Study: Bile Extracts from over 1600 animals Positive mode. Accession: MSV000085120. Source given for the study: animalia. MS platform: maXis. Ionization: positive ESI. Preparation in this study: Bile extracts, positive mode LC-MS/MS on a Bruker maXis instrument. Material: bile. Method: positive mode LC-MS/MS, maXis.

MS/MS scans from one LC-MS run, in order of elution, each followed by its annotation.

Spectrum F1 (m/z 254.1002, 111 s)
[136.072, 100]
[119.044, 16]
[123.039, 13]
[165.054, 11] [C9H9O3+]
[137.076, 11]
[136.036, 11]
[118.069, 8]
[147.039, 7]
[159.067, 7]
[120.990, 6]
[239.124, 6]
[121.065, 5] [C8H9O+]
[137.046, 5]
[204.040, 5]
Assignment: Ion formula C12H16NO5+; adduct and structure open. Estimated probability 1.00.

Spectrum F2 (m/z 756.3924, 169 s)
[510.255, 100]
[413.200, 59]
[511.259, 27]
[316.150, 15]
[414.207, 14]
[195.111, 12] [C10H15N2O2+]
[247.141, 11]
[512.253, 8]
[169.097, 6] [C8H13N2O2+]
[126.052, 5]
[167.117, 5]
[219.139, 4]
[756.395, 4] [precursor]
[363.194, 3]
[441.247, 3]
[219.092, 3]
[344.189, 3]
[317.151, 2]
Assignment: C41H49F3N9O2+ fits the precursor and fragments; [M+H]+ of C41H48F3N9O2. Structure not assigned.

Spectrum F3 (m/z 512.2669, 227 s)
[458.235, 100] [C26H36NO4S+]
[253.197, 59] [C16H29S+]
[208.065, 50]
[213.162, 42] [C16H21+]
[476.246, 39] [C26H38NO5S+]
[126.021, 39] [C2H8NO3S+]
[227.178, 37] [C17H23+]
[351.232, 32] [C21H35O2S+]
[333.217, 29] [C24H29O+]
[244.064, 29] [C10H14NO4S+]
[459.224, 28] [C22H37NO7S+•]
[335.235, 27] [C24H31O+]
[209.129, 27]
[462.273, 26]
[370.269, 24]
[211.149, 24] [C13H23S+]
[145.095, 23]
[215.139, 22]
Assignment: Ion formula C26H42NO7S+; adduct and structure open. Class: Steroids and steroid derivatives. Estimated probability 0.95.

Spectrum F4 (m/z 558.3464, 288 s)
[504.311, 100] [C29H46NO4S+]
[126.020, 74] [C2H8NO3S+]
[522.326, 59]
[201.164, 54]
[215.176, 48]
[236.056, 41] [C8H14NO5S+]
[379.301, 37]
[505.316, 33]
[323.276, 30] [C21H39S+]
[161.131, 27] [C12H17+]
[534.214, 25]
[213.162, 25] [C16H21+]
[255.209, 24] [C19H27+]
[476.342, 24]
[159.119, 24] [C9H19S+]
[203.180, 24]
[475.350, 23]
[248.094, 23] [C10H18NO4S+]
Assignment: C29H52NO7S+; most likely C29H51NO7S as [M+H]+. No structure assigned. Class: Steroids and steroid derivatives. Estimated probability 0.95.
Chance of each structure for C29H51NO7S [M+H]+: CC(CCC(O)C(C)C(=O)NCCS(=O)(=O)O)C1CCC2C3C(O)CC4CC(O)CCC4(C)C3CCC12C (in silico) 17%; something else 83%

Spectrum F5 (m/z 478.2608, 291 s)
[353.245, 100] [C24H33O2+]
[126.020, 93]
[217.158, 68] [C15H21O+]
[335.234, 59] [C24H31O+]
[199.147, 44] [C15H19+]
[208.062, 43] [C7H14NO4S+]
[478.258, 42] [precursor]
[175.110, 36] [C12H15O+]
[177.125, 32] [C12H17O+]
[354.248, 27]
[175.145, 26]
[342.175, 25]
[161.096, 25]
[163.110, 23] [C11H15O+]
[159.116, 21] [C12H15+]
[157.100, 21] [C12H13+]
[173.132, 20] [C13H17+]
[229.158, 20] [C16H21O+]
Assignment: C26H40NO5S+; most likely C26H39NO5S as [M+H]+. No structure assigned. Class: Steroids and steroid derivatives. Estimated probability 0.91.
Chance of each structure: CC(CCC(=O)NCCS(=O)(=O)O)C1CCC2C3C=CC4=CC(=O)CCC4(C)C3CCC12C as [M+H]+ (in silico) 17%; CC(CCC(=O)NCCS(=O)(=O)O)C1CCC2C3C(O)CC4=CC(=O)CCC4(C)C3CCC12C as [M+H-H2O]+ 6%; something else 77%

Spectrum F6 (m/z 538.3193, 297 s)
[126.021, 100] [C2H8NO3S+]
[236.057, 80] [C8H14NO5S+]
[321.254, 77] [C24H33+]
[201.163, 60] [C15H21+]
[502.294, 53] [C29H44NO4S+]
[215.176, 46]
[255.207, 36]
[213.163, 34] [C16H21+]
[349.291, 33]
[159.116, 33] [C12H15+]
[504.317, 29]
[187.146, 29]
[161.133, 28]
[147.114, 27]
[199.145, 27]
[211.146, 26] [C16H19+]
[185.125, 24]
[189.161, 24]
Assignment: Ion formula C29H48NO6S+; adduct and structure open. Class: Steroids and steroid derivatives. Estimated probability 0.99.

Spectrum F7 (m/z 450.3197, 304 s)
[356.294, 100] [C24H38NO+]
[339.267, 85] [C24H35O+]
[321.256, 60] [C24H33+]
[201.161, 41] [C15H21+]
[177.127, 40] [C12H17O+]
[215.178, 38] [C16H23+]
[161.133, 36]
[149.130, 31]
[414.296, 27] [C26H40NO3+]
[107.083, 27]
[175.148, 27]
[189.164, 25]
[105.069, 25] [C8H9+]
[357.295, 23]
[159.117, 22] [C12H15+]
[257.190, 21]
[217.154, 21]
[337.251, 21] [C24H33O+]
Assignment: glycodeoxycholic acid, CC(CCC(=O)NCC(=O)O)C1CCC2C3CCC4CC(O)CCC4(C)C3CC(O)C12C or a close isomer (C26H43NO5, [M+H]+). Class: Steroids and steroid derivatives. Estimated probability 0.92.
Chance of each structure for C26H43NO5 [M+H]+: glycodeoxycholic acid, CC(CCC(=O)NCC(=O)O)C1CCC2C3CCC4CC(O)CCC4(C)C3CC(O)C12C 31%; Glycoursodeoxycholic acid, CC(CCC(=O)NCC(=O)O)C1CCC2C3C(O)CC4CC(O)CCC4(C)C3CCC12C 11%; Glycohyodeoxycholic acid, CC(CCC(=O)NCC(=O)O)C1CCC2C3CC(O)C4CC(O)CCC4(C)C3CCC12C 5%; something else 53%

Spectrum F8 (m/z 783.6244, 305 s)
[356.292, 100] [C24H38NO+]
[357.295, 28]
[339.267, 21] [C24H35O+]
[374.301, 13]
[321.257, 6] [C24H33+]
[175.145, 5]
[340.270, 5]
[201.162, 4] [C15H21+]
[358.296, 4]
[375.304, 4]
[180.136, 3]
[177.126, 3]
[322.259, 2]
[100.074, 2]
[189.163, 2]
[161.132, 2]
Assignment: Ion formula C48H83N2O6+; adduct and structure open. Class: Steroids and steroid derivatives. Estimated probability 0.94.
Chance of each structure for C24H41NO3 [2M+H]+: CC(CCC(N)=O)C1CCC2C3CC(O)C4CC(O)CCC4(C)C3CCC12C (in silico) 17%; CC(CCC(N)=O)C1CCC2C3C(O)CC4CC(O)CCC4(C)C3CCC12C 14%; something else 69%
